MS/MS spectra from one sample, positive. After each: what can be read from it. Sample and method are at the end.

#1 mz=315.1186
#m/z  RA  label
114.0550  37
124.0394  38
128.0706  37
130.0863  346  C6H12NO2+
148.1121  101  C10H14N+
190.0863  49  C11H12NO2+
207.1129  37
233.0922  202  C12H13N2O3+
251.1028  999  C12H15N2O4+
252.1063  65
253.1183  66  C12H17N2O4+
279.0977  170  C13H15N2O5+
297.1083  311  C13H17N2O6+
Best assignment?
Composition C13H19N2O7+; not identified further. RT = 0.9 min

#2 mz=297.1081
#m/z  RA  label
124.0394  35
130.0863  229  C6H12NO2+
148.1121  66  C10H14N+
167.1544  64
189.1022  36
190.0863  92  C11H12NO2+
195.1493  35
207.1130  43  C11H15N2O2+
223.1442  33
233.0922  287  C12H13N2O3+
250.1075  118
250.1439  39
251.1026  999  C12H15N2O4+
252.1061  92
279.0977  171  C13H15N2O5+
297.1080  229  C13H17N2O6+ precursor
Best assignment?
Composition C13H17N2O6+; not identified further. Likely class: Carboxylic acids and derivatives. RT = 0.9 min

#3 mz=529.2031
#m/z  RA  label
130.0652  50  C9H8N+
144.0809  94  C10H10N+
156.0811  62  C11H10N+
188.0707  112  C11H10NO2+
202.0864  69  C12H12NO2+
217.0974  32
229.0974  999  C13H13N2O2+
230.1008  88
247.1078  40
258.1127  79  C15H16NO3+
271.1079  49  C15H15N2O3+
276.1233  163  C15H18NO4+
283.1080  30
296.0921  56
313.1186  81
314.1025  40
331.1291  126  C17H19N2O5+
332.1132  215  C17H18NO6+
349.1397  568  C17H21N2O6+
350.1429  77
438.1757  42  C21H28NO9+
494.1659  56  C23H28NO11+
511.1921  63  C23H31N2O11+
Annotation?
Ion C23H33N2O12+, likely [M+H]+ of C23H32N2O12; structure open. RT = 0.9 min

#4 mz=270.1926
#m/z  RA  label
118.0863  81  C5H12NO2+
182.1653  13
183.1129  278  C9H15N2O2+
183.1492  32  C10H19N2O+
184.1163  19
210.1601  25  C11H20N3O+
211.1081  23
211.1442  391  C11H19N2O2+
212.1478  27
229.0821  86
229.1184  133
253.1660  146  C12H21N4O2+
270.1925  999  C12H24N5O2+ precursor
Annotation?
Ion C12H24N5O2+, likely [M+H]+ of C12H23N5O2; structure open. Likely class: Carboxylic acids and derivatives. RT = 0.9 min.
Candidates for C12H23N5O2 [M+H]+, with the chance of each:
cyclo(L-Leu-Arg), CC(C)CC1NC(=O)C(CCCNC(=N)N)NC1=O 0.50
CCC(C)C1NC(=O)C(CCCNC(=N)N)NC1=O (in silico) 0.06
other 0.44

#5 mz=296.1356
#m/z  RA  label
164.0932  999  C7H10N5+
165.0966  52
236.0555  118
250.1075  53
250.1439  32
251.1026  77
278.0660  48
296.1354  409  C12H18N5O4+ precursor
What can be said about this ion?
Ion C12H18N5O4+, likely [M+H]+ of C12H17N5O4; structure open. RT = 0.9 min.
Candidates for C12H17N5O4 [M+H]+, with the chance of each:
N6,N6-Dimethyladenosine, CN(C)c1ncnc2c1ncn2C1OC(CO)C(O)C1O 0.13
n6-ethyladenosine, CCNc1ncnc2c1ncn2C1OC(CO)C(O)C1O 0.04
other 0.83

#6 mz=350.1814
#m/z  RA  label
131.0703  158  C6H11O3+
132.1020  367  C6H14NO2+
158.0813  46  C7H12NO3+
159.0653  71  C7H11O4+
173.1285  30
196.0604  30
244.1545  54  C12H22NO4+
272.1493  115  C13H22NO5+
290.1599  47  C13H24NO6+
304.1757  999  C14H26NO6+
305.1790  103
334.1133  46
350.1811  619  C15H28NO8+ precursor
Best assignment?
Tentative composition C15H28NO8+. Likely class: Carboxylic acids and derivatives. RT = 1.0 min

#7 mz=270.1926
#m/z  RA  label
118.0862  144  C5H12NO2+
183.1129  484  C9H15N2O2+
183.1492  31  C10H19N2O+
184.1162  32
210.1601  29  C11H20N3O+
211.1078  38
211.1442  366  C11H19N2O2+
212.1478  24
229.0821  128
229.1184  229
230.1223  17
253.1660  148  C12H21N4O2+
270.1925  999  C12H24N5O2+ precursor
Identity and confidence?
Ion C12H24N5O2+, likely [M+H]+ of C12H23N5O2; structure open. Likely class: Carboxylic acids and derivatives. RT = 1.0 min.
Candidates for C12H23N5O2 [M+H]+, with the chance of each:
cyclo(L-Leu-Arg), CC(C)CC1NC(=O)C(CCCNC(=N)N)NC1=O 0.50
CCC(C)C1NC(=O)C(CCCNC(=N)N)NC1=O (in silico) 0.06
other 0.44

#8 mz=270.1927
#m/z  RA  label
118.0863  59  C5H12NO2+
182.1653  11
183.1129  209  C9H15N2O2+
183.1492  32  C10H19N2O+
184.1164  12
210.1320  12
210.1602  32  C11H20N3O+
211.1081  17
211.1442  355  C11H19N2O2+
212.1477  22
224.0556  16
224.0920  11
225.1233  11
225.1597  12
229.0821  53
229.1185  102
253.1547  23
253.1661  149  C12H21N4O2+
254.1694  11
270.1926  999  C12H24N5O2+ precursor
Identity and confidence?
Ion C12H24N5O2+, likely [M+H]+ of C12H23N5O2; structure open. Likely class: Carboxylic acids and derivatives. RT = 1.1 min.
Candidates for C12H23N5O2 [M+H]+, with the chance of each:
cyclo(L-Leu-Arg), CC(C)CC1NC(=O)C(CCCNC(=N)N)NC1=O 0.50
CCC(C)C1NC(=O)C(CCCNC(=N)N)NC1=O (in silico) 0.06
other 0.44

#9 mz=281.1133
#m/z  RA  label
120.0809  999  C8H10N+
121.0842  44
130.0652  33  C9H8N+
152.0568  32
166.0864  850  C9H12NO2+
167.0897  53
189.1022  73
200.0708  43  C12H10NO2+
218.0815  63
221.0922  31  C11H13N2O3+
235.1079  940  C12H15N2O3+
236.1115  82
237.1599  72
246.0763  36  C13H12NO4+
281.1133  199  C13H17N2O5+ precursor
What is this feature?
Formula C13H16N2O5, ion [M+H]+. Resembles Asp-Phe (O=C(O)C(Cc1ccccc1)N=C(O)C(N)CC(=O)O) but not peak for peak; possibly an isomer. (Organic acids and derivatives > Carboxylic acids and derivatives). RT = 1.1 min

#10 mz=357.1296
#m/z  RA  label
116.0707  40
130.0863  80  C6H12NO2+
162.1279  267  C11H16N+
180.1384  30
183.1494  244
208.0605  37
211.1080  34
211.1442  79  C11H19N2O2+
214.0709  35
225.1600  412  C12H21N2O2+
226.0347  44  C9H8NO6+
242.0660  90  C10H12NO6+
261.1448  43
277.1185  999  C14H17N2O4+
278.1220  88
321.1084  128  C15H17N2O6+
Identity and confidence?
Best formula C15H20N2O8 as [M+H]+; not identified further. RT = 1.5 min

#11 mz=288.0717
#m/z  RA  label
102.0551  72  C4H8NO2+
112.0394  31
113.0234  208  C5H5O3+
124.0394  80  C6H6NO2+
130.0500  970  C5H8NO3+
134.0601  130  C8H8NO+
140.0342  34
148.0605  274  C5H10NO4+
150.0551  85  C8H8NO2+
152.0708  38
156.0656  658  C7H10NO3+
158.0449  109  C6H8NO4+
162.0551  88  C9H8NO2+
178.0500  105  C9H8NO3+
180.0656  339  C9H10NO3+
196.0605  89  C9H10NO4+
197.1286  38
206.0449  95  C10H8NO4+
224.0556  999  C10H10NO5+
224.0917  48
225.0591  64
226.0713  34
242.0661  219  C10H12NO6+
270.0608  42  C11H12NO7+
288.0718  64  C11H14NO8+ precursor
Which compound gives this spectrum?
Composition C11H14NO8+; not identified further. Likely class: Carboxylic acids and derivatives. RT = 1.5 min

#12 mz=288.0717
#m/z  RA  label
102.0550  80  C4H8NO2+
113.0233  230  C5H5O3+
124.0394  99  C6H6NO2+
130.0499  957  C5H8NO3+
134.0600  139  C8H8NO+
148.0605  263  C5H10NO4+
150.0551  100  C8H8NO2+
156.0656  694  C7H10NO3+
158.0449  119  C6H8NO4+
162.0551  93  C9H8NO2+
178.0500  102  C9H8NO3+
180.0656  330  C9H10NO3+
196.0604  95  C9H10NO4+
206.0449  89  C10H8NO4+
224.0555  999  C10H10NO5+
224.0915  30
225.0589  52
229.0822  35
242.0660  215  C10H12NO6+
270.0611  40  C11H12NO7+
288.0715  61  C11H14NO8+ precursor
Identity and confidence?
Composition C11H14NO8+; not identified further. Likely class: Carboxylic acids and derivatives. RT = 1.6 min

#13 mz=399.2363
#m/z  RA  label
116.0707  24
132.1019  19
209.0922  27  C10H13N2O3+
240.1460  23
251.1139  53  C11H15N4O3+
268.1408  112  C11H18N5O3+
269.1112  19
286.1513  604  C11H20N5O4+
287.1550  34
382.2085  22
399.2355  999  C17H31N6O5+ precursor
Annotation?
Ion C17H31N6O5+, likely [M+H]+ of C17H30N6O5; structure open. RT = 1.7 min

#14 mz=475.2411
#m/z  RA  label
102.0550  137  C4H8NO2+
117.1022  78  C5H13N2O+
130.0500  75  C5H8NO3+
132.1020  88  C6H14NO2+
138.0551  117  C7H8NO2+
148.0606  53  C5H10NO4+
169.0973  76  C8H13N2O2+
187.1079  54  C8H15N2O3+
197.0921  52  C9H13N2O3+
197.1285  69  C10H17N2O2+
199.0715  68  C8H11N2O4+
201.1234  59  C9H17N2O3+
215.1029  407  C9H15N2O4+
217.0822  285  C8H13N2O5+
227.1028  47  C10H15N2O4+
228.0502  69  C9H10NO6+
229.1186  87  C10H17N2O4+
229.1549  53  C11H21N2O3+
243.1341  248  C11H19N2O4+
245.0770  999  C9H13N2O6+
247.1291  93  C10H19N2O5+
251.1504  54  C12H19N4O2+
298.1400  96  C13H20N3O5+
313.1399  48  C14H21N2O6+
316.1506  387  C13H22N3O6+
317.1538  53
326.1349  108  C14H20N3O6+
327.1187  79  C14H19N2O7+
344.1456  349  C14H22N3O7+
358.1612  189  C15H24N3O7+
362.1562  61  C14H24N3O8+
365.0795  75
376.1719  247  C15H26N3O8+
393.0749  57
411.2241  80  C19H31N4O6+
475.2415  173  C20H35N4O9+ precursor
Identity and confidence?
Ion C20H35N4O9+, likely [M+H]+ of C20H34N4O9; structure open. Likely class: Polypeptides. RT = 1.7 min

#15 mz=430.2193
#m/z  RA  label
116.0706  37  C5H10NO2+
129.1023  67  C6H13N2O+
130.0865  49  C6H12NO2+
147.1129  51  C6H15N2O2+
154.0864  29
229.1550  79  C11H21N2O3+
238.1077  93  C12H16NO4+
240.0867  28
249.1233  32
255.1339  42  C12H19N2O4+
256.1183  77  C12H18NO5+
267.1341  65  C13H19N2O4+
268.0819  70  C12H14NO6+
277.1194  32
283.1285  43  C13H19N2O5+
284.1135  162  C13H18NO6+
285.1447  213  C13H21N2O5+
286.0926  108  C12H16NO7+
286.1758  29
295.1293  105  C14H19N2O5+
313.1398  98  C14H21N2O6+
314.0876  62  C13H16NO8+
331.1502  129  C14H23N2O7+
338.2076  42  C17H28N3O4+
339.1548  89  C16H23N2O6+
340.2237  49  C17H30N3O4+
366.2026  148  C18H28N3O5+
367.1504  40  C17H23N2O7+
384.2132  906  C18H30N3O6+
385.1614  60  C17H25N2O8+
385.2162  116
394.1973  38  C19H28N3O6+
412.2084  75  C19H30N3O7+
430.2189  999  C19H32N3O8+ precursor
What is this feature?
Ion C19H32N3O8+, likely [M+H]+ of C19H31N3O8; structure open. Likely class: Carboxylic acids and derivatives. RT = 1.8 min

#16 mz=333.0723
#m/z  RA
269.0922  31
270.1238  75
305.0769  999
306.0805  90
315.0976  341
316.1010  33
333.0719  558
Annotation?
No confident match or formula. RT = 1.9 min

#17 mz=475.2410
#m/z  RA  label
102.0551  167  C4H8NO2+
110.0713  54  C5H8N3+
116.0705  45  C5H10NO2+
129.1023  93  C6H13N2O+
130.0500  71  C5H8NO3+
130.0862  74  C6H12NO2+
132.1021  192  C6H14NO2+
148.0605  63  C5H10NO4+
156.0768  69  C6H10N3O2+
169.0974  122  C8H13N2O2+
183.1129  57  C9H15N2O2+
187.1078  280  C8H15N2O3+
197.1286  168  C10H17N2O2+
199.0714  48  C8H11N2O4+
201.1236  430  C9H17N2O3+
215.1029  902  C9H15N2O4+
216.1062  45
217.0822  264  C8H13N2O5+
225.1234  51  C11H17N2O3+
228.0502  50  C9H10NO6+
229.1185  291  C10H17N2O4+
230.0774  56  C8H12N3O5+
243.1341  999  C11H19N2O4+
244.1377  77
245.0770  817  C9H13N2O6+
246.0800  52
247.1290  300  C10H19N2O5+
261.1448  87  C11H21N2O5+
294.1451  47  C14H20N3O4+
298.1404  95  C13H20N3O5+
316.1507  221  C13H22N3O6+
326.1346  76  C14H20N3O6+
344.1457  430  C14H22N3O7+
358.1609  183  C15H24N3O7+
376.1717  128  C15H26N3O8+
411.2246  102  C19H31N4O6+
What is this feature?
Ion C20H35N4O9+, likely [M+H]+ of C20H34N4O9; structure open. Likely class: Polypeptides. RT = 1.9 min

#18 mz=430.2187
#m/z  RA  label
116.0707  45  C5H10NO2+
129.1023  53  C6H13N2O+
147.1129  32
229.1546  30
238.1075  70  C12H16NO4+
239.1394  37
240.0867  31
255.1341  48  C12H19N2O4+
256.1181  82  C12H18NO5+
267.1341  121  C13H19N2O4+
268.0815  56  C12H14NO6+
284.1135  86  C13H18NO6+
285.1447  303  C13H21N2O5+
286.0924  81  C12H16NO7+
295.1292  72  C14H19N2O5+
313.1398  44  C14H21N2O6+
314.0872  41  C13H16NO8+
331.1502  143  C14H23N2O7+
338.2074  72  C17H28N3O4+
339.1553  100  C16H23N2O6+
340.2235  93  C17H30N3O4+
347.1078  38
366.2025  155  C18H28N3O5+
384.2131  999  C18H30N3O6+
385.1607  66  C17H25N2O8+
385.2165  141
412.2086  46  C19H30N3O7+
430.2186  893  C19H32N3O8+ precursor
Annotation?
Ion C19H32N3O8+, likely [M+H]+ of C19H31N3O8; structure open. Likely class: Carboxylic acids and derivatives. RT = 1.9 min

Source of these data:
Organism: Actinobacteria bacterium OV320
Mass spectrometer: Q Exactive
Material: culture supernatant
Extract: methanol-water (1:1)
Method: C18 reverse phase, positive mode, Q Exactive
Strain: Actinobacteria bacterium OV320
Medium: R2A
Data set: Populus trees 153 microbial isolates
